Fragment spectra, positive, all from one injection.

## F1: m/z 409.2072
70.066,75 (C4H8N+)
72.081,100 (C4H10N+)
136.076,62 (C8H10NO+)
165.055,28 (C9H9O3+)
182.081,58 (C9H12NO3+)
182.129,36 (C9H16N3O+)
183.113,35 (C9H15N2O2+)
213.123,52 (C10H17N2O3+)
228.134,28 (C10H18N3O3+)
409.202,22
Best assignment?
Likely formula C19H28N4O6 ([M+H]+, ion C19H29N4O6+). (p = 0.91). Observed at 7.5 min.

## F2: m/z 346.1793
70.066,16 (C4H8N+)
72.081,9 (C4H10N+)
86.097,100 (C5H12N+)
87.100,39
116.071,7 (C5H10NO2+)
136.076,7 (C8H10NO+)
199.180,15 (C11H23N2O+)
200.184,30
228.179,14 (C13H26NS+)
248.114,7
What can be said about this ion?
Likely formula C15H27N3O4S ([M+H]+, ion C15H28N3O4S+). (p = 0.92). Observed at 7.6 min.

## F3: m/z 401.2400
70.066,100 (C4H8N+)
86.097,19 (C5H12N+)
112.087,8 (C5H10N3+)
116.071,14 (C5H10NO2+)
127.087,14 (C6H11N2O+)
155.081,12 (C7H11N2O2+)
215.139,15 (C10H19N2O3+)
225.171,9 (C11H21N4O+)
229.155,50 (C11H21N2O3+)
288.203,6
Annotation?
Likely formula C18H32N4O6 ([M+H]+, ion C18H33N4O6+). (p = 0.92). Observed at 7.6 min.

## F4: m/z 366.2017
70.066,19 (C4H8N+)
86.097,100 (C5H12N+)
87.100,28
110.072,18 (C5H8N3+)
120.081,13 (C8H10N+)
136.076,18 (C8H10NO+)
157.134,19 (C8H17N2O+)
158.137,15
182.081,14 (C9H12NO3+)
185.128,14 (C9H17N2O2+)
Which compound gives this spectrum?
Likely formula C18H27N3O5 ([M+H]+, ion C18H28N3O5+). (p = 0.91). Observed at 7.7 min.

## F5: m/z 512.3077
70.066,100 (C4H8N+)
72.081,20 (C4H10N+)
86.097,12 (C5H12N+)
169.134,13 (C9H17N2O+)
183.149,10 (C10H19N2O+)
197.129,16 (C10H17N2O2+)
199.108,9 (C9H15N2O3+)
217.118,32 (C9H17N2O4+)
286.176,10 (C13H24N3O4+)
512.305,9 (precursor)
Best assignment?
Likely formula C24H41N5O7 ([M+H]+, ion C24H42N5O7+). (p = 0.99). Observed at 7.7 min.

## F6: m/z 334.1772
70.066,100 (C4H8N+)
71.069,24
86.097,43 (C5H12N+)
87.100,13
116.071,27 (C5H10NO2+)
120.081,34 (C8H10N+)
121.084,24
157.134,14 (C8H17N2O+)
187.108,28 (C8H15N2O3+)
188.111,24
Annotation?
Likely formula C17H23N3O4 ([M+H]+, ion C17H24N3O4+). (p = 0.97). Observed at 7.8 min.

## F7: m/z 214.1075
70.066,60 (C4H8N+)
116.071,16 (C5H10NO2+ loss of C5H6O2)
122.024,17
124.076,16 (C7H10NO+ loss of C3H6O3)
154.050,40 (C7H8NO3+ loss of C3H8O)
170.081,26 (C8H12NO3+ loss of C2H4O)
198.076,100 (C9H12NO4+ loss of CH4)
198.092,18
198.111,31
198.148,17
Annotation?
Likely formula C10H15NO4 ([M+H]+, ion C10H16NO4+). (p = 0.92). Observed at 7.8 min.
Structure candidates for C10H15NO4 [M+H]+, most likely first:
1-(4-oxopentanoyl)pyrrolidine-2-carboxylic acid, CC(=O)CCC(=O)N1CCCC1C(=O)O (in silico), p=0.05
1-(3-oxopentanoyl)pyrrolidine-2-carboxylic acid, CCC(=O)CC(=O)N1CCCC1C(=O)O, p=0.05
none of these, p=0.90

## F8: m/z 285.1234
70.066,8 (C4H8N+)
72.081,7 (C4H10N+)
86.097,10
169.076,22 (C11H9N2+)
206.084,25 (C14H10N2+•)
207.092,91 (C14H11N2+ loss of C2H6O3)
208.099,19 (C14H12N2+•)
221.108,12 (C15H13N2+ loss of CH2O2 + H2O)
267.112,37
285.123,100 (precursor)
What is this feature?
Likely formula C16H16N2O3 ([M+H]+, ion C16H17N2O3+). (p = 0.91). Observed at 7.8 min.
Structure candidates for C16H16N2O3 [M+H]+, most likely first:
5-(9H-pyrido[3,4-b]indol-1-yl)pent-4-ene-1,2,3-triol, OCC(O)C(O)C=Cc1nccc2c1[nH]c1ccccc12, p=0.49
Fusarindole D, O=C(CCC(O)CO)c1nccc2c1[nH]c1ccccc12, p=0.07
Fusarindole E, O=C(c1nccc2c1[nH]c1ccccc12)C(O)CCCO, p=0.05
4-benzo[g]quinoxalin-3-ylbutane-1,1,2-triol, OC(O)C(O)CCc1cnc2cc3ccccc3cc2n1, p=0.04
none of these, p=0.35

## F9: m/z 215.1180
70.066,71 (C4H8N+)
72.081,100 (C4H10N+)
83.050,83 (C5H7O+)
86.097,65
143.034,32
146.118,38
158.060,75 (C10H8NO+ loss of C3H7N)
199.080,31
199.095,29
199.114,26
Which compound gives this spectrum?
Likely formula C13H14N2O ([M+H]+, ion C13H15N2O+). (p = 0.81). Observed at 7.8 min.

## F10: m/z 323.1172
81.045,11 (C4H5N2+)
86.097,6 (C5H12N+)
120.081,9 (C8H10N+)
121.084,6
122.071,44 (C6H8N3+)
123.079,100 (C6H9N3+•)
147.092,52 (C9H11N2+)
148.095,21
178.106,5
323.117,74 (precursor)
Annotation?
Composition C14H19N4O3S+; not identified further. (p = 0.92). Observed at 7.9 min.
Structure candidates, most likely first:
Cc1ncc(C[n+]2csc(CCOC(=O)CO)c2C)c(N)n1 as [M]+, p=0.25
CC(=O)OCCc1sc(=O)n(Cc2cnc(C)nc2N)c1C as [M+H]+ (in silico), p=0.04
none of these, p=0.71

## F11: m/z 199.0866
72.081,27
86.097,2
154.065,8 (C11H8N+ loss of CH3NO)
171.149,2
181.076,100 (C12H9N2+ loss of H2O)
199.086,48 (precursor)
What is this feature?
Likely formula C12H10N2O ([M+H]+, ion C12H11N2O+). (p = 0.96). Observed at 7.9 min.
Structure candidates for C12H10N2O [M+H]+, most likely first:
OCc1nccc2c1[nH]c1ccccc12, p=0.18
9H-pyrido[3,4-b]indol-3-ylmethanol, OCc1cc2c(cn1)[nH]c1ccccc12, p=0.09
none of these, p=0.73

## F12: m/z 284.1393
86.097,8 (C5H12N+)
181.076,7 (C12H9N2+)
195.092,6 (C13H11N2+ loss of C3H7NO2)
221.107,4 (C15H13N2+ loss of CH5NO2)
223.086,100 (C14H11N2O+ loss of C2H7NO)
237.102,4
249.102,15 (C16H13N2O+ loss of H2O + NH3)
266.128,3
267.112,10 (C16H15N2O2+ loss of NH3)
284.139,21 (precursor)
What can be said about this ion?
Composition C16H18N3O2+; not identified further. (p = 1.00). Observed at 7.9 min.

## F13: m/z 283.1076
89.060,11
167.060,4 (C11H7N2+)
185.071,28 (C11H9N2O+ loss of C5H6O2)
211.087,48 (C13H11N2O+ loss of C3H4O2)
213.066,5 (C12H9N2O2+ loss of C4H6O)
235.086,14 (C15H11N2O+ loss of CH4O2)
239.081,25 (C14H11N2O2+ loss of C2H4O)
247.087,13 (C16H11N2O+ loss of 2 H2O)
265.097,8 (C16H13N2O2+ loss of H2O)
283.107,100 (precursor)
Which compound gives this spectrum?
Likely formula C16H14N2O3 ([M+H]+, ion C16H15N2O3+). (p = 0.84). Observed at 8.0 min.

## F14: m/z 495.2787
70.066,12 (C4H8N+)
72.081,20 (C4H10N+)
86.097,100 (C5H12N+)
110.072,20 (C5H8N3+)
120.081,51 (C8H10N+)
136.076,25 (C8H10NO+)
173.129,28 (C8H17N2O2+)
201.123,18 (C9H17N2O3+)
251.150,15
295.165,13
Best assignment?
Likely formula C24H38N4O7 ([M+H]+, ion C24H39N4O7+). (p = 0.94). Observed at 8.0 min.
Structure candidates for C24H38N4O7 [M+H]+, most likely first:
CCC(C)C(NC(=O)C(N)CO)C(=O)NC(C(=O)NC(Cc1ccc(O)cc1)C(=O)O)C(C)CC (in silico), p=0.06
CCC(C)C(NC(=O)C(N)CO)C(=O)NC(CC(C)C)C(=O)NC(Cc1ccc(O)cc1)C(=O)O (in silico), p=0.04
none of these, p=0.90

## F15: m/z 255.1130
84.045,6 (C4H6NO+)
84.081,22 (C5H10N+)
137.071,6 (C7H9N2O+)
195.092,81 (C13H11N2+ loss of C2H4O2)
209.108,8 (C14H13N2+ loss of CH2O2)
209.129,12
224.094,5
237.103,13 (C15H13N2O+ loss of H2O)
237.160,6
255.113,100 (precursor)
Annotation?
Likely formula C15H14N2O2 ([M+H]+, ion C15H15N2O2+). (p = 0.92). Observed at 8.0 min.
Structure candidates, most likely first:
3-benzo[g]quinoxalin-3-ylpropane-1,2-diol, OCC(O)Cc1cnc2cc3ccccc3cc2n1 as [M+H]+, p=0.12
4-(9H-Pyrido[3,4-b]indol-1-yl)-1,2,4-butanetriol, OCC(O)CC(O)c1nccc2c1[nH]c1ccccc12 as [M+H-H2O]+, p=0.03
none of these, p=0.85

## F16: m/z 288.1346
70.066,17 (C4H8N+)
91.055,13 (C7H7+)
98.060,23 (C5H8NO+)
113.071,11 (C5H9N2O+)
120.081,100 (C8H10N+)
141.066,10 (C6H9N2O2+)
200.107,12 (C13H14NO+ loss of C2H4N2O2)
217.134,30 (C13H17N2O+ loss of C2HNO2)
245.128,61 (C14H17N2O2+ loss of HNCO)
288.133,15 (precursor)
Best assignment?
Tentative composition C15H18N3O3+. (p = 0.79). Observed at 8.0 min.

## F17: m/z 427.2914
70.066,83 (C4H8N+)
72.081,29 (C4H10N+)
86.097,100 (C5H12N+)
116.071,11 (C5H10NO2+)
173.128,15 (C8H17N2O2+)
185.165,7 (C10H21N2O+)
199.181,15 (C11H23N2O+)
203.139,10 (C9H19N2O3+)
227.175,10 (C12H23N2O2+)
229.155,68 (C11H21N2O3+)
Best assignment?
Likely formula C21H38N4O5 ([M+H]+, ion C21H39N4O5+). (p = 0.95). Observed at 8.1 min.

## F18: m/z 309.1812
86.097,33 (C5H12N+)
91.055,16 (C7H7+)
120.058,41 (C8H8O+•)
120.081,31 (C8H10N+)
123.117,19 (C9H15+)
136.076,100 (C8H10NO+)
146.118,23 (C7H16NO2+)
180.102,15 (C10H14NO2+)
202.122,16
309.181,27 (precursor)
What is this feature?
Likely formula C16H24N2O4 ([M+H]+, ion C16H25N2O4+). Likely class: Carboxylic acids and derivatives. (p = 0.92). Observed at 8.1 min.

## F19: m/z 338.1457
85.029,42 (C4H5O2+)
97.029,7 (C5H5O2+)
107.061,4
127.039,8 (C6H7O3+)
161.107,9 (C10H13N2+)
164.093,100
175.060,7 (C7H11O5+)
175.123,5 (C11H15N2+)
320.196,14
338.145,9 (precursor)
Best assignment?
Likely formula C14H19N5O5 ([M+H]+, ion C14H20N5O5+). Likely class: Purine nucleosides. (p = 0.99). Observed at 8.1 min.

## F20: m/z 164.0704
93.070,13 (C7H9+ loss of C2HNO2)
95.050,7 (C6H7O+ loss of C3H3NO)
103.055,11 (C8H7+ loss of CH3NO2)
105.034,9 (C7H5O+ loss of C2H5NO)
120.081,82 (C8H10N+ loss of CO2)
121.065,100 (C8H9O+ loss of HNCO)
138.055,18 (C7H8NO2+ loss of C2H2)
138.091,11
148.076,7
152.034,9
Which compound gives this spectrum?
Composition C9H10NO2+; not identified further. (p = 1.00). Observed at 8.1 min.

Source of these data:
Source: Streptomyces scabies
Mass spectrometer: Q Exactive
This injection: extract: methanol; medium: MYM; genotype: knockout
Title: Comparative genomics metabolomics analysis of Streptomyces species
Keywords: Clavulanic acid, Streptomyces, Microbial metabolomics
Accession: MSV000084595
